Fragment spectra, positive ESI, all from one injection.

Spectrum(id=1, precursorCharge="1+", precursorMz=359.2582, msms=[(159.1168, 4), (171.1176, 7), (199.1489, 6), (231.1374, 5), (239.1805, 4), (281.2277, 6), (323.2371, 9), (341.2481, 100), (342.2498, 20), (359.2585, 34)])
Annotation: Ion formula C23H35O3+; adduct and structure open. Class: Steroids and steroid derivatives. RT = 4.8 min.
Peaks: m/z 159.1168 C12H15+; m/z 171.1176 C13H15+; m/z 199.1489 C15H19+; m/z 231.1374 C15H19O2+; m/z 239.1805 C18H23+; m/z 281.2277 C21H29+; m/z 323.2371 C23H31O+; m/z 341.2481 C23H33O2+; m/z 359.2585 precursor

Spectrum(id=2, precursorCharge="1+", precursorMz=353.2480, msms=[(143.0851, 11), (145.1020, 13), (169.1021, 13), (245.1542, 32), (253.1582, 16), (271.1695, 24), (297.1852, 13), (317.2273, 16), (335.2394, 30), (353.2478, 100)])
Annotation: Ion formula C24H33O2+; adduct and structure open. Class: Steroids and steroid derivatives. RT = 4.8 min.
Peaks: m/z 143.0851 C11H11+; m/z 145.1020 C11H13+; m/z 169.1021 C13H13+; m/z 245.1542 C16H21O2+; m/z 253.1582 C18H21O+; m/z 271.1695 C18H23O2+; m/z 297.1852 C20H25O2+; m/z 317.2273 C24H29+; m/z 335.2394 C24H31O+; m/z 353.2478 precursor

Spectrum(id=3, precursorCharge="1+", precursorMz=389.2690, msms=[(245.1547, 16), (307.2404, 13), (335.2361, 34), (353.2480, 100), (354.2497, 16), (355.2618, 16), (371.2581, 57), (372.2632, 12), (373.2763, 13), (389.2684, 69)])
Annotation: Ion formula C24H37O4+; adduct and structure open. Class: Steroids and steroid derivatives. RT = 4.8 min.
Peaks: m/z 245.1547 C16H21O2+; m/z 307.2404 C23H31+; m/z 335.2361 C24H31O+; m/z 353.2480 C24H33O2+; m/z 371.2581 C24H35O3+; m/z 389.2684 precursor

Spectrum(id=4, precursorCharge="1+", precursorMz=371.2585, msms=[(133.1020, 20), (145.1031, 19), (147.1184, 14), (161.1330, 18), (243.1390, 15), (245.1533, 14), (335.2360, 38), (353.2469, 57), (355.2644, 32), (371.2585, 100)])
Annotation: Ion formula C24H35O3+; adduct and structure open. Class: Steroids and steroid derivatives. Possibly formed in the source. RT = 4.8 min.
Peaks: m/z 133.1020 C10H13+; m/z 161.1330 C12H17+; m/z 243.1390 C16H19O2+; m/z 245.1533 C16H21O2+; m/z 335.2360 C24H31O+; m/z 353.2469 C24H33O2+; m/z 371.2585 precursor

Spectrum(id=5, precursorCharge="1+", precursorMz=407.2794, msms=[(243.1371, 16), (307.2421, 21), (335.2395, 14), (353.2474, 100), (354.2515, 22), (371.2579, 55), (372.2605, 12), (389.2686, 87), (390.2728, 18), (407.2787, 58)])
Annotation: Level 3: C24H38O5 | [M+H]+ | 3-alpha-7-beta-12-keto or isomer | CC(CCC(=O)O)C1CCC2C3C(O)CC4CC(O)CCC4(C)C3CC(=O)C12C Could also be 7-Ketodeoxycholic acid (CC(CCC(=O)O)C1CCC2C3C(=O)CC4CC(O)CCC4(C)C3CC(O)C12C). (Lipids and lipid-like molecules > Steroids and steroid derivatives). RT = 4.9 min.
Peaks: m/z 307.2421 C23H31+; m/z 335.2395 C24H31O+; m/z 353.2474 C24H33O2+; m/z 371.2579 C24H35O3+; m/z 389.2686 C24H37O4+; m/z 407.2787 precursor

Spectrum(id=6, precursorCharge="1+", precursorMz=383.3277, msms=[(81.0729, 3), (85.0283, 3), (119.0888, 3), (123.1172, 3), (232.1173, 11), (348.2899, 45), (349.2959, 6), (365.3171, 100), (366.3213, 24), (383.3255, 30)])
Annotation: C22H43N2O3+; most likely C22H42N2O3 as [M+H]+. No structure assigned. RT = 4.9 min.
Peaks: m/z 348.2899 C22H38NO2+; m/z 365.3171 C22H41N2O2+; m/z 383.3255 precursor

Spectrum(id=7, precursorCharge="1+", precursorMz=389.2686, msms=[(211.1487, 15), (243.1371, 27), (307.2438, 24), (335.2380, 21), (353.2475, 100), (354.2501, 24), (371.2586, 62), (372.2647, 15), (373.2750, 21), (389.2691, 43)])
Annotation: Ion formula C24H37O4+; adduct and structure open. Class: Steroids and steroid derivatives. RT = 4.9 min.
Peaks: m/z 211.1487 C16H19+; m/z 243.1371 C16H19O2+; m/z 307.2438 C23H31+; m/z 335.2380 C24H31O+; m/z 353.2475 C24H33O2+; m/z 371.2586 C24H35O3+; m/z 389.2691 precursor

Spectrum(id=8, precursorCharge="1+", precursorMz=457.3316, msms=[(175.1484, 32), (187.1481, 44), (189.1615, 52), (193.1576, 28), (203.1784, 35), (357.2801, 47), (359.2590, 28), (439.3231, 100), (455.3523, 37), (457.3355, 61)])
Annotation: Ion formula C29H45O4+; adduct and structure open. RT = 4.9 min.
Peaks: m/z 175.1484 C13H19+; m/z 187.1481 C14H19+; m/z 193.1576 C13H21O+; m/z 203.1784 C15H23+; m/z 357.2801 C24H37O2+; m/z 359.2590 C23H35O3+; m/z 439.3231 C29H43O3+; m/z 457.3355 precursor

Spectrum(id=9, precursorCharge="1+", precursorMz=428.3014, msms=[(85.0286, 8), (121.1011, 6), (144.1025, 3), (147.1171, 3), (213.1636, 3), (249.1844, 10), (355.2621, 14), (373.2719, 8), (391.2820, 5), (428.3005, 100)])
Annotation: Fragments are those of a acylcarnitine. Mass fits CAR 16:2;O2, C23H41NO6, as [M+H]+. The places of the oxygens and of any double bond are not determined. RT = 4.9 min.
Peaks: m/z 85.0286 C4H5O2+; m/z 121.1011 C9H13+; m/z 144.1025 C7H14NO2+; m/z 147.1171 C11H15+; m/z 213.1636 C16H21+; m/z 249.1844 C16H25O2+; m/z 428.3005 precursor

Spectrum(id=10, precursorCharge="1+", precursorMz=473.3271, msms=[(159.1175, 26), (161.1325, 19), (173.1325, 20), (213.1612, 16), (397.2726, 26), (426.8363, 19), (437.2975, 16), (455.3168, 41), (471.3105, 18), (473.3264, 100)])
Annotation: Ion formula C29H45O5+; adduct and structure open. RT = 5.1 min.
Peaks: m/z 159.1175 C12H15+; m/z 161.1325 C12H17+; m/z 173.1325 C13H17+; m/z 397.2726 C26H37O3+; m/z 455.3168 C29H43O4+; m/z 473.3264 precursor

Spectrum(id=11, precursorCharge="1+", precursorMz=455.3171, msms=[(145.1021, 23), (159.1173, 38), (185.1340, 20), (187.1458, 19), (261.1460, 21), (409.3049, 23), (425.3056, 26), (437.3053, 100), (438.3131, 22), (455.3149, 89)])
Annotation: Ion formula C29H43O4+; adduct and structure open. RT = 5.2 min.
Peaks: m/z 145.1021 C11H13+; m/z 159.1173 C12H15+; m/z 185.1340 C14H17+; m/z 425.3056 C28H41O3+; m/z 437.3053 C29H41O3+; m/z 438.3131 C29H42O3+•; m/z 455.3149 precursor

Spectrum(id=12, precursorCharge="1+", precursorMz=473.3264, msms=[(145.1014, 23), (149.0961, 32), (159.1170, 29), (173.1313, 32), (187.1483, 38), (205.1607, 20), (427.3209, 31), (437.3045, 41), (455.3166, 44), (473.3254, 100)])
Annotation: Ion formula C29H45O5+; adduct and structure open. RT = 5.2 min.
Peaks: m/z 145.1014 C11H13+; m/z 149.0961 C10H13O+; m/z 159.1170 C12H15+; m/z 173.1313 C13H17+; m/z 187.1483 C14H19+; m/z 427.3209 C28H43O3+; m/z 437.3045 C29H41O3+; m/z 455.3166 C29H43O4+; m/z 473.3254 precursor

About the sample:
Organism: Mus musculus
Mass spectrometer: maXis
Sample metadata: material: cecum
Dataset: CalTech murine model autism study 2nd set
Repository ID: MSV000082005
